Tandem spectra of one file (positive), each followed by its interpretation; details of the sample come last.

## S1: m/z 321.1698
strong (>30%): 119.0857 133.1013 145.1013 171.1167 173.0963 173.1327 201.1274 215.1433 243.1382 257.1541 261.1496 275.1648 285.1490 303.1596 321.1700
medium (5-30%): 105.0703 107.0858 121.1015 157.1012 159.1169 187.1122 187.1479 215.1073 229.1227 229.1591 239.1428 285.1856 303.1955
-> Ion C18H25O5+, likely [M+H]+ of C18H24O5; structure open. Eluted at 8.1 min.
Fragment ions: 105.0703 C8H9+ | 107.0858 C8H11+ | 119.0857 C9H11+ | 121.1015 C9H13+ | 133.1013 C10H13+ | 159.1169 C12H15+ | 171.1167 C13H15+ | 173.1327 C13H17+ | 187.1122 C13H15O+ | 187.1479 C14H19+ | 201.1274 C14H17O+ | 215.1073 C14H15O2+ | 215.1433 C15H19O+ | 229.1227 C15H17O2+ loss of C3H8O3 | 229.1591 C16H21O+ loss of C2H4O4 | 243.1382 C16H19O2+ loss of C2H6O3 | 257.1541 C17H21O2+ loss of CH2O2 + H2O | 261.1496 C16H21O3+ loss of C2H4O2 | 275.1648 C17H23O3+ loss of CH2O2 | 285.1490 C18H21O3+ loss of 2 H2O | 303.1596 C18H23O4+ loss of H2O | 321.1700 C18H25O5+ precursor

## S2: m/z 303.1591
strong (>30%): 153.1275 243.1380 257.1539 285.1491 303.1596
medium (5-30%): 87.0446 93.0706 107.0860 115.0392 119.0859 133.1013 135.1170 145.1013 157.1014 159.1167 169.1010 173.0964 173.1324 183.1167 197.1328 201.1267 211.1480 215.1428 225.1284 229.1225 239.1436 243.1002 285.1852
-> The ion is C18H23O4+. Eluted at 8.1 min.
Fragment ions: 87.0446 C4H7O2+ | 93.0706 C7H9+ | 107.0860 C8H11+ | 115.0392 C5H7O3+ | 119.0859 C9H11+ | 133.1013 C10H13+ | 135.1170 C10H15+ | 153.1275 C10H17O+ | 159.1167 C12H15+ | 169.1010 C13H13+ | 173.1324 C13H17+ | 183.1167 C14H15+ | 197.1328 C15H17+ | 211.1480 C16H19+ loss of C2H4O4 | 225.1284 C16H17O+ loss of C2H6O3 | 229.1225 C15H17O2+ loss of C3H6O2 | 239.1436 C17H19O+ loss of CH2O2 + H2O | 243.1380 C16H19O2+ loss of C2H4O2 | 257.1539 C17H21O2+ loss of CH2O2 | 285.1491 C18H21O3+ loss of H2O | 303.1596 C18H23O4+ precursor

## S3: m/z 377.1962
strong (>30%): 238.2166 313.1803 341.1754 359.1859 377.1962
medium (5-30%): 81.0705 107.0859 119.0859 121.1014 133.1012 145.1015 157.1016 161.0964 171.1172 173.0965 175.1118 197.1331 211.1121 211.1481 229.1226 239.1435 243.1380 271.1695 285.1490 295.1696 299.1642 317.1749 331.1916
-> Ion C21H29O6+, likely [M+H]+ of C21H28O6; structure open. Eluted at 8.1 min.
Fragment ions: 81.0705 C6H9+ | 107.0859 C8H11+ | 119.0859 C9H11+ | 121.1014 C9H13+ | 133.1012 C10H13+ | 161.0964 C11H13O+ | 171.1172 C13H15+ | 175.1118 C12H15O+ | 197.1331 C15H17+ | 211.1121 C15H15O+ | 211.1481 C16H19+ | 229.1226 C15H17O2+ | 239.1435 C17H19O+ | 243.1380 C16H19O2+ | 271.1695 C18H23O2+ | 285.1490 C18H21O3+ loss of C3H8O3 | 295.1696 C20H23O2+ loss of CH6O4 | 299.1642 C19H23O3+ loss of C2H6O3 | 313.1803 C20H25O3+ loss of CH2O2 + H2O | 317.1749 C19H25O4+ loss of C2H4O2 | 331.1916 C20H27O4+ loss of CH2O2 | 341.1754 C21H25O4+ loss of 2 H2O | 359.1859 C21H27O5+ loss of H2O | 377.1962 C21H29O6+ precursor

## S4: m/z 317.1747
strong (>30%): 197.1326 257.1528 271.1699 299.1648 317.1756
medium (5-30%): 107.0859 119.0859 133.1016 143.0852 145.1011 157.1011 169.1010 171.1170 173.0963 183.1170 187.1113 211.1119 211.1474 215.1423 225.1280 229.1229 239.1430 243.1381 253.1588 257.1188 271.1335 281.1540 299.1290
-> The ion is C19H25O4+. Eluted at 8.1 min.
Fragment ions: 107.0859 C8H11+ | 119.0859 C9H11+ | 133.1016 C10H13+ | 143.0852 C11H11+ | 169.1010 C13H13+ | 171.1170 C13H15+ | 183.1170 C14H15+ | 197.1326 C15H17+ | 211.1119 C15H15O+ | 225.1280 C16H17O+ loss of C3H8O3 | 229.1229 C15H17O2+ loss of C4H8O2 | 239.1430 C17H19O+ loss of C2H6O3 | 243.1381 C16H19O2+ loss of C3H6O2 | 253.1588 C18H21O+ loss of CH2O2 + H2O | 257.1188 C16H17O3+ loss of C3H8O | 271.1335 C17H19O3+ loss of C2H6O | 271.1699 C18H23O2+ loss of CH2O2 | 281.1540 C19H21O2+ loss of 2 H2O | 299.1648 C19H23O3+ loss of H2O | 317.1756 C19H25O4+ precursor

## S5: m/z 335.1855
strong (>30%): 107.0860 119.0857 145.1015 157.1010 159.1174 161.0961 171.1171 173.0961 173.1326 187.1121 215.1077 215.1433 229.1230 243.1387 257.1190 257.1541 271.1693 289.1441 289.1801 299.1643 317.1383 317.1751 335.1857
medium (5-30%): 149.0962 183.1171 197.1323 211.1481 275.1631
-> The ion is C19H27O5+. Eluted at 8.1 min.
Fragment ions: 107.0860 C8H11+ | 119.0857 C9H11+ | 149.0962 C10H13O+ | 159.1174 C12H15+ | 161.0961 C11H13O+ | 171.1171 C13H15+ | 173.1326 C13H17+ | 183.1171 C14H15+ | 187.1121 C13H15O+ | 197.1323 C15H17+ | 211.1481 C16H19+ | 215.1077 C14H15O2+ | 215.1433 C15H19O+ | 229.1230 C15H17O2+ | 243.1387 C16H19O2+ loss of C3H8O3 | 257.1190 C16H17O3+ loss of C3H10O2 | 257.1541 C17H21O2+ loss of C2H6O3 | 271.1693 C18H23O2+ loss of CH2O2 + H2O | 289.1441 C17H21O4+ loss of C2H6O | 289.1801 C18H25O3+ loss of CH2O2 | 299.1643 C19H23O3+ loss of 2 H2O | 317.1751 C19H25O4+ loss of H2O | 335.1857 C19H27O5+ precursor

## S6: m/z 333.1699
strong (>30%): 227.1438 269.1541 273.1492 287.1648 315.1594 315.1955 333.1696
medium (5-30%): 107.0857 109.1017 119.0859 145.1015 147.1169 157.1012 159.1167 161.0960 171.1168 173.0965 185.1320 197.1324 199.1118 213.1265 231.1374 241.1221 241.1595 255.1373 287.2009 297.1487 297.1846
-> The ion is C19H25O5+. Eluted at 8.1 min.
Fragment ions: 107.0857 C8H11+ | 109.1017 C8H13+ | 119.0859 C9H11+ | 147.1169 C11H15+ | 159.1167 C12H15+ | 161.0960 C11H13O+ | 171.1168 C13H15+ | 197.1324 C15H17+ | 199.1118 C14H15O+ | 227.1438 C16H19O+ | 241.1595 C17H21O+ loss of C2H4O4 | 269.1541 C18H21O2+ loss of CH2O2 + H2O | 273.1492 C17H21O3+ loss of C2H4O2 | 287.1648 C18H23O3+ loss of CH2O2 | 297.1487 C19H21O3+ loss of 2 H2O | 315.1594 C19H23O4+ loss of H2O | 333.1696 C19H25O5+ precursor

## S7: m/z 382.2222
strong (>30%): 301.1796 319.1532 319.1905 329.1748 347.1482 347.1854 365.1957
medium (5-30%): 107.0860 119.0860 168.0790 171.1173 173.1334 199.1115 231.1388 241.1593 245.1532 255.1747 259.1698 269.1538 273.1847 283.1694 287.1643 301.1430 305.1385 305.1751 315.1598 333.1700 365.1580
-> Ion C20H32NO6+, likely [M+NH4]+ of C20H28O6; structure open. Eluted at 8.1 min.
Fragment ions: 107.0860 C8H11+ | 119.0860 C9H11+ | 168.0790 C9H12O3+• | 171.1173 C13H15+ | 173.1334 C13H17+ | 199.1115 C14H15O+ | 231.1388 C15H19O2+ | 241.1593 C17H21O+ | 255.1747 C18H23O+ | 259.1698 C17H23O2+ | 269.1538 C18H21O2+ | 283.1694 C19H23O2+ loss of CH9NO4 | 287.1643 C18H23O3+ loss of C2H9NO3 | 305.1385 C17H21O5+ loss of C3H11NO | 305.1751 C18H25O4+ loss of C2H7NO2 | 315.1598 C19H23O4+ loss of CH9NO2 | 319.1905 C19H27O4+ loss of CH5NO2 | 329.1748 C20H25O4+ loss of 2 H2O + NH3 | 333.1700 C19H25O5+ loss of CH7NO | 347.1854 C20H27O5+ loss of H2O + NH3

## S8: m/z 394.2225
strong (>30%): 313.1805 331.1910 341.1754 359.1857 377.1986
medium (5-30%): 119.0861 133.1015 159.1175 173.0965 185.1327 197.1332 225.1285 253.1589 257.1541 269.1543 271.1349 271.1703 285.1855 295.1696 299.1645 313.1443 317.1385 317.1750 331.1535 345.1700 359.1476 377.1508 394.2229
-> Ion C21H32NO6+, likely [M+NH4]+ of C21H28O6; structure open. Eluted at 8.1 min.
Fragment ions: 119.0861 C9H11+ | 133.1015 C10H13+ | 159.1175 C12H15+ | 185.1327 C14H17+ | 197.1332 C15H17+ | 253.1589 C18H21O+ | 257.1541 C17H21O2+ | 269.1543 C18H21O2+ | 271.1703 C18H23O2+ | 285.1855 C19H25O2+ | 295.1696 C20H23O2+ loss of CH9NO4 | 299.1645 C19H23O3+ loss of C2H9NO3 | 313.1443 C19H21O4+ loss of C2H11NO2 | 313.1805 C20H25O3+ loss of CH7NO3 | 317.1385 C18H21O5+ loss of C3H11NO | 317.1750 C19H25O4+ loss of C2H7NO2 | 331.1910 C20H27O4+ loss of CH5NO2 | 341.1754 C21H25O4+ loss of 2 H2O + NH3 | 345.1700 C20H25O5+ loss of CH7NO | 359.1857 C21H27O5+ loss of H2O + NH3 | 377.1986 C21H29O6+ loss of NH3 | 394.2229 C21H32NO6+ precursor

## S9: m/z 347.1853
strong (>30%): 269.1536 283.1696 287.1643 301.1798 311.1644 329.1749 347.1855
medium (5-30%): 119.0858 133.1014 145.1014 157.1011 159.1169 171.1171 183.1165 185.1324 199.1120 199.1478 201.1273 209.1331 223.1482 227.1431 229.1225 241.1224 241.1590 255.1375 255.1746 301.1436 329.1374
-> The ion is C20H27O5+. Eluted at 8.1 min.
Fragment ions: 119.0858 C9H11+ | 133.1014 C10H13+ | 159.1169 C12H15+ | 171.1171 C13H15+ | 185.1324 C14H17+ | 199.1120 C14H15O+ | 201.1273 C14H17O+ | 209.1331 C16H17+ | 223.1482 C17H19+ | 227.1431 C16H19O+ | 229.1225 C15H17O2+ | 241.1224 C16H17O2+ | 241.1590 C17H21O+ | 255.1746 C18H23O+ loss of C2H4O4 | 283.1696 C19H23O2+ loss of CH2O2 + H2O | 287.1643 C18H23O3+ loss of C2H4O2 | 301.1436 C18H21O4+ loss of C2H6O | 311.1644 C20H23O3+ loss of 2 H2O | 329.1749 C20H25O4+ loss of H2O | 347.1855 C20H27O5+ precursor

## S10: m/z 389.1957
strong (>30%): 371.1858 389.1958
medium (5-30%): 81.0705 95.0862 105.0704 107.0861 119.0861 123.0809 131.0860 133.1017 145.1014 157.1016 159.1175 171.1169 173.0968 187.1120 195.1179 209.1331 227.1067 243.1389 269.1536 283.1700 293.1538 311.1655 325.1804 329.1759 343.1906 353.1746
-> The ion is C22H29O6+. Eluted at 8.2 min.
Fragment ions: 81.0705 C6H9+ | 95.0862 C7H11+ | 105.0704 C8H9+ | 107.0861 C8H11+ | 119.0861 C9H11+ | 123.0809 C8H11O+ | 131.0860 C10H11+ | 133.1017 C10H13+ | 159.1175 C12H15+ | 171.1169 C13H15+ | 187.1120 C13H15O+ | 195.1179 C15H15+ | 209.1331 C16H17+ | 227.1067 C15H15O2+ | 243.1389 C16H19O2+ | 283.1700 C19H23O2+ | 293.1538 C20H21O2+ loss of C2H8O4 | 311.1655 C20H23O3+ loss of C2H6O3 | 325.1804 C21H25O3+ loss of CH2O2 + H2O | 329.1759 C20H25O4+ loss of C2H4O2 | 343.1906 C21H27O4+ loss of CH2O2 | 371.1858 C22H27O5+ loss of H2O | 389.1958 C22H29O6+ precursor

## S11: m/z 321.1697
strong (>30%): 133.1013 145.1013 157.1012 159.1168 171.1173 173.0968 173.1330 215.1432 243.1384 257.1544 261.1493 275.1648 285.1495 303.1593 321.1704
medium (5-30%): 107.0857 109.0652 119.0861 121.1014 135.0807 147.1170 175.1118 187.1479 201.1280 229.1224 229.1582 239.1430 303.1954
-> Ion C18H25O5+, likely [M+H]+ of C18H24O5; structure open. Eluted at 8.2 min.
Fragment ions: 107.0857 C8H11+ | 109.0652 C7H9O+ | 119.0861 C9H11+ | 121.1014 C9H13+ | 133.1013 C10H13+ | 135.0807 C9H11O+ | 147.1170 C11H15+ | 159.1168 C12H15+ | 171.1173 C13H15+ | 173.1330 C13H17+ | 175.1118 C12H15O+ | 187.1479 C14H19+ | 201.1280 C14H17O+ | 215.1432 C15H19O+ | 229.1224 C15H17O2+ loss of C3H8O3 | 239.1430 C17H19O+ loss of CH6O4 | 243.1384 C16H19O2+ loss of C2H6O3 | 257.1544 C17H21O2+ loss of CH2O2 + H2O | 261.1493 C16H21O3+ loss of C2H4O2 | 275.1648 C17H23O3+ loss of CH2O2 | 285.1495 C18H21O3+ loss of 2 H2O | 303.1593 C18H23O4+ loss of H2O | 321.1704 C18H25O5+ precursor

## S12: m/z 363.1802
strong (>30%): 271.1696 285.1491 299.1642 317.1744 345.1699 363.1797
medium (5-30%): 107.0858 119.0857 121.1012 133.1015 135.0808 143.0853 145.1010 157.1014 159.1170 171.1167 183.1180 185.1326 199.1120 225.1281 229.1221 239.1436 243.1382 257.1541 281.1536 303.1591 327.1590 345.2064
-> Ion C20H27O6+, likely [M+H]+ of C20H26O6; structure open. Eluted at 8.2 min.
Fragment ions: 107.0858 C8H11+ | 119.0857 C9H11+ | 121.1012 C9H13+ | 133.1015 C10H13+ | 135.0808 C9H11O+ | 143.0853 C11H11+ | 159.1170 C12H15+ | 171.1167 C13H15+ | 183.1180 C14H15+ | 185.1326 C14H17+ | 199.1120 C14H15O+ | 225.1281 C16H17O+ | 239.1436 C17H19O+ | 243.1382 C16H19O2+ | 257.1541 C17H21O2+ | 271.1696 C18H23O2+ loss of C2H4O4 | 285.1491 C18H21O3+ loss of C2H6O3 | 303.1591 C18H23O4+ loss of C2H4O2 | 345.1699 C20H25O5+ loss of H2O | 363.1797 C20H27O6+ precursor

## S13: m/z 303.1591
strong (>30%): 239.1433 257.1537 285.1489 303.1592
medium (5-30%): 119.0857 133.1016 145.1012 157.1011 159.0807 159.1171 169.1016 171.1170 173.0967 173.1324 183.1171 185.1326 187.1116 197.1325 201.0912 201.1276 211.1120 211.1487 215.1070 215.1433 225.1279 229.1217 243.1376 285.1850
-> The ion is C18H23O4+. Eluted at 8.2 min.
Fragment ions: 119.0857 C9H11+ | 133.1016 C10H13+ | 159.0807 C11H11O+ | 159.1171 C12H15+ | 169.1016 C13H13+ | 171.1170 C13H15+ | 173.1324 C13H17+ | 183.1171 C14H15+ | 185.1326 C14H17+ | 187.1116 C13H15O+ | 197.1325 C15H17+ | 201.0912 C13H13O2+ | 201.1276 C14H17O+ | 211.1120 C15H15O+ loss of C3H8O3 | 211.1487 C16H19+ loss of C2H4O4 | 215.1070 C14H15O2+ loss of C4H8O2 | 215.1433 C15H19O+ loss of C3H4O3 | 225.1279 C16H17O+ loss of C2H6O3 | 239.1433 C17H19O+ loss of CH2O2 + H2O | 257.1537 C17H21O2+ loss of CH2O2 | 285.1489 C18H21O3+ loss of H2O | 303.1592 C18H23O4+ precursor

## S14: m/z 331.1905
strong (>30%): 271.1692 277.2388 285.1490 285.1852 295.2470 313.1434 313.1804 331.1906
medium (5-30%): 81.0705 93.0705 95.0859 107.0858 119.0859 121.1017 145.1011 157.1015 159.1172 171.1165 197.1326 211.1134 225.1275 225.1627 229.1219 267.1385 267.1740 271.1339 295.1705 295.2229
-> The ion is C20H27O4+. Eluted at 8.2 min.
Fragment ions: 81.0705 C6H9+ | 93.0705 C7H9+ | 95.0859 C7H11+ | 107.0858 C8H11+ | 119.0859 C9H11+ | 121.1017 C9H13+ | 159.1172 C12H15+ | 171.1165 C13H15+ | 197.1326 C15H17+ | 211.1134 C15H15O+ | 225.1275 C16H17O+ | 267.1385 C18H19O2+ loss of C2H8O2 | 271.1339 C17H19O3+ loss of C3H8O | 285.1490 C18H21O3+ loss of C2H6O | 285.1852 C19H25O2+ loss of CH2O2 | 295.1705 C20H23O2+ loss of 2 H2O | 313.1804 C20H25O3+ loss of H2O | 331.1906 C20H27O4+ precursor

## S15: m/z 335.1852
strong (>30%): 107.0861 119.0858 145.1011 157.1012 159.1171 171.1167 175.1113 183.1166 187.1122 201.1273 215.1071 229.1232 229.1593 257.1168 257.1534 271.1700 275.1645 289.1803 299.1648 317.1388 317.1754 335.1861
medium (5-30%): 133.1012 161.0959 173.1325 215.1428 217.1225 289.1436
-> The ion is C19H27O5+. Eluted at 8.2 min.
Fragment ions: 107.0861 C8H11+ | 119.0858 C9H11+ | 133.1012 C10H13+ | 159.1171 C12H15+ | 161.0959 C11H13O+ | 171.1167 C13H15+ | 173.1325 C13H17+ | 183.1166 C14H15+ | 187.1122 C13H15O+ | 201.1273 C14H17O+ | 215.1071 C14H15O2+ | 217.1225 C14H17O2+ | 229.1232 C15H17O2+ | 229.1593 C16H21O+ | 271.1700 C18H23O2+ loss of CH2O2 + H2O | 275.1645 C17H23O3+ loss of C2H4O2 | 289.1436 C17H21O4+ loss of C2H6O | 289.1803 C18H25O3+ loss of CH2O2 | 299.1648 C19H23O3+ loss of 2 H2O | 317.1754 C19H25O4+ loss of H2O | 335.1861 C19H27O5+ precursor

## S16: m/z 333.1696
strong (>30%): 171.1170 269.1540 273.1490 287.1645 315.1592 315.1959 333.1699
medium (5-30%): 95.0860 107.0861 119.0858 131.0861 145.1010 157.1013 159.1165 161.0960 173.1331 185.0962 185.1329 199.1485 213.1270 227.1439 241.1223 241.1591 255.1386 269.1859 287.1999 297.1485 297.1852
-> The ion is C19H25O5+. Eluted at 8.2 min.
Fragment ions: 95.0860 C7H11+ | 107.0861 C8H11+ | 119.0858 C9H11+ | 131.0861 C10H11+ | 159.1165 C12H15+ | 161.0960 C11H13O+ | 171.1170 C13H15+ | 173.1331 C13H17+ | 185.0962 C13H13O+ | 185.1329 C14H17+ | 199.1485 C15H19+ | 227.1439 C16H19O+ | 241.1223 C16H17O2+ loss of C3H8O3 | 241.1591 C17H21O+ loss of C2H4O4 | 255.1386 C17H19O2+ loss of C2H6O3 | 269.1540 C18H21O2+ loss of CH2O2 + H2O | 273.1490 C17H21O3+ loss of C2H4O2 | 287.1645 C18H23O3+ loss of CH2O2 | 315.1592 C19H23O4+ loss of H2O | 333.1699 C19H25O5+ precursor

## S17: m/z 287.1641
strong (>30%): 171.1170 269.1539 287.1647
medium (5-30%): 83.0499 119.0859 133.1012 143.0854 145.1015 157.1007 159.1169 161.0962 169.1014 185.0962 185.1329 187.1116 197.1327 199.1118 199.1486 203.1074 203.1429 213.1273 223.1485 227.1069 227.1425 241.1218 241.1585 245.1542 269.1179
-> The ion is C18H23O3+. Eluted at 8.2 min.
Fragment ions: 83.0499 C5H7O+ | 119.0859 C9H11+ | 133.1012 C10H13+ | 143.0854 C11H11+ | 159.1169 C12H15+ | 161.0962 C11H13O+ | 169.1014 C13H13+ | 171.1170 C13H15+ | 185.0962 C13H13O+ | 185.1329 C14H17+ | 187.1116 C13H15O+ | 197.1327 C15H17+ loss of C3H6O3 | 199.1118 C14H15O+ loss of C4H8O2 | 199.1486 C15H19+ loss of C3H4O3 | 203.1074 C13H15O2+ loss of C5H8O | 203.1429 C14H19O+ loss of C4H4O2 | 213.1273 C15H17O+ loss of C3H6O2 | 223.1485 C17H19+ loss of CH2O2 + H2O | 227.1069 C15H15O2+ loss of C3H8O | 245.1542 C16H21O2+ loss of C2H2O | 269.1539 C18H21O2+ loss of H2O | 287.1647 C18H23O3+ precursor

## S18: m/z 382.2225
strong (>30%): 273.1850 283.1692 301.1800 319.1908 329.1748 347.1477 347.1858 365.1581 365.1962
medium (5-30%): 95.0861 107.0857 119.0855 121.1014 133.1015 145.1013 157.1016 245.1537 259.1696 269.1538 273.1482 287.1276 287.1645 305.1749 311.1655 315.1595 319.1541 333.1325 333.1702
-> Ion C20H32NO6+, likely [M+NH4]+ of C20H28O6; structure open. Eluted at 8.3 min.
Fragment ions: 95.0861 C7H11+ | 107.0857 C8H11+ | 119.0855 C9H11+ | 121.1014 C9H13+ | 133.1015 C10H13+ | 245.1537 C16H21O2+ | 259.1696 C17H23O2+ | 269.1538 C18H21O2+ | 273.1850 C18H25O2+ | 287.1645 C18H23O3+ loss of C2H9NO3 | 301.1800 C19H25O3+ loss of CH7NO3 | 305.1749 C18H25O4+ loss of C2H7NO2 | 311.1655 C20H23O3+ loss of H9NO3 | 315.1595 C19H23O4+ loss of CH9NO2 | 319.1541 C18H23O5+ loss of C2H9NO | 319.1908 C19H27O4+ loss of CH5NO2 | 329.1748 C20H25O4+ loss of 2 H2O + NH3 | 333.1702 C19H25O5+ loss of CH7NO | 347.1858 C20H27O5+ loss of H2O + NH3 | 365.1962 C20H29O6+ loss of NH3

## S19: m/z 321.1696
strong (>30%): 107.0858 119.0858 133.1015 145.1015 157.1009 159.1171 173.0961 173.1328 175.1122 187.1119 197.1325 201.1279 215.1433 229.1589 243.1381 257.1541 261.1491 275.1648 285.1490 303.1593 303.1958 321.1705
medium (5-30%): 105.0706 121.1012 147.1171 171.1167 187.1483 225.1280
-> Ion C18H25O5+, likely [M+H]+ of C18H24O5; structure open. Eluted at 8.3 min.
Fragment ions: 105.0706 C8H9+ | 107.0858 C8H11+ | 119.0858 C9H11+ | 121.1012 C9H13+ | 133.1015 C10H13+ | 147.1171 C11H15+ | 159.1171 C12H15+ | 171.1167 C13H15+ | 173.1328 C13H17+ | 175.1122 C12H15O+ | 187.1119 C13H15O+ | 187.1483 C14H19+ | 197.1325 C15H17+ | 201.1279 C14H17O+ | 215.1433 C15H19O+ | 225.1280 C16H17O+ loss of C2H8O4 | 229.1589 C16H21O+ loss of C2H4O4 | 243.1381 C16H19O2+ loss of C2H6O3 | 257.1541 C17H21O2+ loss of CH2O2 + H2O | 261.1491 C16H21O3+ loss of C2H4O2 | 275.1648 C17H23O3+ loss of CH2O2 | 285.1490 C18H21O3+ loss of 2 H2O | 303.1593 C18H23O4+ loss of H2O | 321.1705 C18H25O5+ precursor

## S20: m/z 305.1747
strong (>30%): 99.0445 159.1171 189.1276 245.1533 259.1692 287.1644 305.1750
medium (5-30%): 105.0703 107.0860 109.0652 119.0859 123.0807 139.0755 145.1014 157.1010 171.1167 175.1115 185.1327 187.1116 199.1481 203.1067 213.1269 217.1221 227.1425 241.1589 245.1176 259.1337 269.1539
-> The ion is C18H25O4+. Eluted at 8.3 min.
Fragment ions: 99.0445 C5H7O2+ | 105.0703 C8H9+ | 107.0860 C8H11+ | 109.0652 C7H9O+ | 119.0859 C9H11+ | 123.0807 C8H11O+ | 139.0755 C8H11O2+ | 159.1171 C12H15+ | 171.1167 C13H15+ | 175.1115 C12H15O+ | 185.1327 C14H17+ | 187.1116 C13H15O+ | 189.1276 C13H17O+ | 199.1481 C15H19+ | 203.1067 C13H15O2+ | 241.1589 C17H21O+ loss of CH2O2 + H2O | 245.1176 C15H17O3+ loss of C3H8O | 259.1337 C16H19O3+ loss of C2H6O | 269.1539 C18H21O2+ loss of 2 H2O | 287.1644 C18H23O3+ loss of H2O | 305.1750 C18H25O4+ precursor

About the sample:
Source given for the study: environmental samples
Acquired on: Q Exactive
Preparation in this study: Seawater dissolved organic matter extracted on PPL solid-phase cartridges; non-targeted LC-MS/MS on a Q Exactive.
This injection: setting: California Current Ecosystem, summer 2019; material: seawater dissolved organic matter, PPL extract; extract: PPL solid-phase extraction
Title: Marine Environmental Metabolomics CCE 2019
